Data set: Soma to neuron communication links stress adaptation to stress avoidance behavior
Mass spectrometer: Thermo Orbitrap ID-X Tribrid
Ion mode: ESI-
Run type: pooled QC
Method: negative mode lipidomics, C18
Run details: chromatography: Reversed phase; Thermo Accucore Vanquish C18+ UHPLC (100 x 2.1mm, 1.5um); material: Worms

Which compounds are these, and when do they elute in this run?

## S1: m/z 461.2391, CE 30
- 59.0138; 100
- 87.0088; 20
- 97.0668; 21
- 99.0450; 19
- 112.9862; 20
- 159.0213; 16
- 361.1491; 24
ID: Ion formula C22H37O10-; adduct and structure open. Confidence 0.96. Retention time: 4.4 min.
Assigned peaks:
  59.0138: C2H3O2-
  87.0088: C3H3O3-
  97.0668: C6H9O-
  99.0450: C5H7O2-

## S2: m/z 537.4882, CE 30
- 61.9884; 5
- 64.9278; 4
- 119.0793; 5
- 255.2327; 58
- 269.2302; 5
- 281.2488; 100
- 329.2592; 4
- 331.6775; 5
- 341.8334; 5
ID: Ion formula C34H65O4-; adduct and structure open. Likely class: Fatty Acyls. Confidence 0.99. Retention time: 4.9 min.
Assigned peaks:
  255.2327: C16H31O2-
  281.2488: C18H33O2-

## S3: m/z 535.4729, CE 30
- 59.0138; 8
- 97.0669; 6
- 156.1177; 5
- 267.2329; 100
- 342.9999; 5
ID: Ion formula C34H63O4-; adduct and structure open. Confidence 0.98. Retention time: 4.6 min.
Assigned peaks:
  59.0138: C2H3O2-
  267.2329: C17H31O2-

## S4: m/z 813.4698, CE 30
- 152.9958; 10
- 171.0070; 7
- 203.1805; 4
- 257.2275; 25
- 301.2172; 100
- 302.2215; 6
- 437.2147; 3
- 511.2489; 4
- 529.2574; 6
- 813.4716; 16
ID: [M-H]- of PG 20:5_20:5, C46H71O10P (rule-based lipid annotation). Retention time: 5.6 min.
Assigned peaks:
  152.9958: C3H6O5P-
  171.0070: C3H8O6P-
  257.2275: C19H29-
  301.2172: C20H29O2-
  529.2574: C26H42O9P-
  813.4716: precursor

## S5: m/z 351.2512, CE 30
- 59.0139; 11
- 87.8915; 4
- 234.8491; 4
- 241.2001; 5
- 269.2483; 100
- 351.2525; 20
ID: Ion formula C19H36NaO4-; adduct and structure open. Another ion of the same compound would help confirm this. Confidence 0.95. Retention time: 5.3 min.
Assigned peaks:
  59.0139: C2H3O2-
  269.2483: C17H33O2- (loss of C2H3NaO2)
  351.2525: precursor

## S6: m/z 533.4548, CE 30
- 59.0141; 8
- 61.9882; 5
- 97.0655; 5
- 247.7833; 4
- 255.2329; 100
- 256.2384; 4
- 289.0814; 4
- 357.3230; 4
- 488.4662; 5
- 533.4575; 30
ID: Ion formula C32H62NaO4-; adduct and structure open. Another ion of the same compound would help confirm this. Confidence 0.97. Retention time: 4.9 min.
Assigned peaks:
  59.0141: C2H3O2-
  97.0655: C6H9O-
  255.2329: C16H31O2-
  533.4575: precursor

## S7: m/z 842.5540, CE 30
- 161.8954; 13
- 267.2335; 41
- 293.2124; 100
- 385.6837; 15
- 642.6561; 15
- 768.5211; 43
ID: Ion formula C45H81NO11P-; adduct and structure open. Likely class: Glycerophospholipids. Confidence 0.91. Retention time: 5.8 min.
Assigned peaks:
  267.2335: C17H31O2-
  293.2124: C18H29O3-

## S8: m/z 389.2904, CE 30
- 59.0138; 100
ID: Ion formula C21H41O6-; adduct and structure open. Confidence 0.97. Retention time: 4.3 min.
Assigned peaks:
  59.0138: C2H3O2-

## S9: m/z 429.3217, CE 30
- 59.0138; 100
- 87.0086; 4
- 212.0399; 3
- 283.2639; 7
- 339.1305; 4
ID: Best ion formula, uncertain: C24H45O6-. Confidence 0.68. Retention time: 5.0 min.
Assigned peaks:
  59.0138: C2H3O2-
  87.0086: C3H3O3-
  283.2639: C18H35O2-

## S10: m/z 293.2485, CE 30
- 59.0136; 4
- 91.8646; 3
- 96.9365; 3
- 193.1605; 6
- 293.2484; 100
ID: Ion formula C19H33O2-; adduct and structure open. Confidence 0.91. Retention time: 4.7 min.
Assigned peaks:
  59.0136: C2H3O2-
  193.1605: C13H21O-
  293.2484: precursor

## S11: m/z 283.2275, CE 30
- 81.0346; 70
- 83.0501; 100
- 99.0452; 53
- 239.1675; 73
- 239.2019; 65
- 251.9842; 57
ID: Ion formula C17H31O3-; adduct and structure open. Confidence 0.96. Retention time: 5.0 min.
Assigned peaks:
  81.0346: C5H5O-
  83.0501: C5H7O-
  99.0452: C5H7O2-
  239.2019: C15H27O2- (loss of C2H4O)

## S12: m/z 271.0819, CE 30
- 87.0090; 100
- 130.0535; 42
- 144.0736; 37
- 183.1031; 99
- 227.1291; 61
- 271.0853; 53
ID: Ion formula C12H15O7-; adduct and structure open. Confidence 0.91. Retention time: 4.9 min.
Assigned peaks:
  87.0090: C3H3O3-
  183.1031: C10H15O3- (loss of C2O4)
  271.0853: precursor

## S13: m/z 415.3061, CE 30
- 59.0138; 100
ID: Ion formula C23H43O6-; adduct and structure open. Likely class: Fatty Acyls. Confidence 0.99. Retention time: 4.4 min.
Assigned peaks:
  59.0138: C2H3O2-

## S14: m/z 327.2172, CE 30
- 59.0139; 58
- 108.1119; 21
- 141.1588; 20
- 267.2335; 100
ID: Ion formula C18H31O5-; adduct and structure open. Confidence 0.91. Retention time: 4.6 min.
Assigned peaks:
  59.0139: C2H3O2-

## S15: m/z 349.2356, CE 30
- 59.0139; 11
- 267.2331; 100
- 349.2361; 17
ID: Ion formula C19H34NaO4-; adduct and structure open. Another ion of the same compound would help confirm this. Confidence 0.93. Retention time: 4.6 min.
Assigned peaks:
  59.0139: C2H3O2-
  267.2331: C17H31O2- (loss of C2H3NaO2)
  349.2361: precursor

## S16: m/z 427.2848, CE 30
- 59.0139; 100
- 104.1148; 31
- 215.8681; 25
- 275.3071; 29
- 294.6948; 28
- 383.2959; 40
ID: Ion formula C27H39O4-; adduct and structure open. Confidence 0.96. Retention time: 4.5 min.
Ranked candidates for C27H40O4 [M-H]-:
  CC(=O)OC1CC2C3(C)CCCC(C)(C)C3CCC2(C)C2CC=C(C=O)C(C=O)C12C: 13%
  other: 87%
Assigned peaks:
  59.0139: C2H3O2-
  383.2959: C26H39O2- (loss of CO2)

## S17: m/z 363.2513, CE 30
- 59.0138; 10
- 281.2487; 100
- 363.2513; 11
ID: Ion formula C20H36NaO4-; adduct and structure open. Another ion of the same compound would help confirm this. Confidence 0.95. Retention time: 4.9 min.
Assigned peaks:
  59.0138: C2H3O2-
  281.2487: C18H33O2- (loss of C2H3NaO2)
  363.2513: precursor

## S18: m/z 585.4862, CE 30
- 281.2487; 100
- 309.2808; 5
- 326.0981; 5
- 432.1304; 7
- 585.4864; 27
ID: Ion formula C36H66NaO4-; adduct and structure open. Another ion of the same compound would help confirm this. Confidence 0.97. Retention time: 5.0 min.
Assigned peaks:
  281.2487: C18H33O2-
  309.2808: C20H37O2-
  585.4864: precursor

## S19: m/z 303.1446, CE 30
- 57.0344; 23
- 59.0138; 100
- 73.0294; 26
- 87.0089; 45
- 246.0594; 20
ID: Ion formula C14H23O7-; adduct and structure open. Confidence 0.98. Retention time: 5.6 min.
Assigned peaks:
  57.0344: C3H5O-
  59.0138: C2H3O2-
  73.0294: C3H5O2-
  87.0089: C3H3O3-

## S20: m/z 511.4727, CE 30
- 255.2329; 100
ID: Ion formula C32H63O4-; adduct and structure open. Confidence 0.99. Retention time: 4.9 min.
Assigned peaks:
  255.2329: C16H31O2-

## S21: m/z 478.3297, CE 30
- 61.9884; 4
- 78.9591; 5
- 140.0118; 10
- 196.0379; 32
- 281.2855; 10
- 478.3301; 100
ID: Ion formula C24H49NO6P-; adduct and structure open. Likely class: Glycerophospholipids. Confidence 0.99. Retention time: 5.0 min.
Assigned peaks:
  78.9591: O3P-
  140.0118: C2H7NO4P-
  196.0379: C5H11NO5P-
  281.2855: C19H37O-
  478.3301: precursor

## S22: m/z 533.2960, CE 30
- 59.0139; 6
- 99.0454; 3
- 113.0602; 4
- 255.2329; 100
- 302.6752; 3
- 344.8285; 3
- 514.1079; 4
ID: Ion formula C26H45O11-; adduct and structure open. Confidence 0.93. Retention time: 4.9 min.
Assigned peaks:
  59.0139: C2H3O2-
  113.0602: C6H9O2-
  255.2329: C16H31O2-

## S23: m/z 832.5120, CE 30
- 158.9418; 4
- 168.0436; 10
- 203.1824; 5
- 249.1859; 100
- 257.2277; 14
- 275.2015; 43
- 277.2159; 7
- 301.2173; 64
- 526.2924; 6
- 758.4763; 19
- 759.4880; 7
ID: phosphatidylcholine; PC 36:8; C44H72NO8P; [M+CH3COO]-. Retention time: 5.7 min.
Assigned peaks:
  168.0436: C4H11NO4P-
  249.1859: C16H25O2-
  257.2277: C19H29-
  275.2015: C18H27O2-
  301.2173: C20H29O2-
  526.2924: C27H45NO7P-
  758.4763: C43H69NO8P- (loss of C3H6O2)

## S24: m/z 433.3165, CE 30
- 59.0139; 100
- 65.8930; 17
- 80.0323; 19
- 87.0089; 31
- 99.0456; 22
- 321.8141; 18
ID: Ion formula C23H45O7-; adduct and structure open. Another ion of the same compound would help confirm this. Confidence 0.95. Retention time: 4.2 min.
Assigned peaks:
  59.0139: C2H3O2-
  87.0089: C3H3O3-
  99.0456: C5H7O2-

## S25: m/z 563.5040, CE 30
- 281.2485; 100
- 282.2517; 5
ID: Ion formula C36H67O4-; adduct and structure open. Confidence 0.99. Retention time: 5.0 min.
Assigned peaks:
  281.2485: C18H33O2-
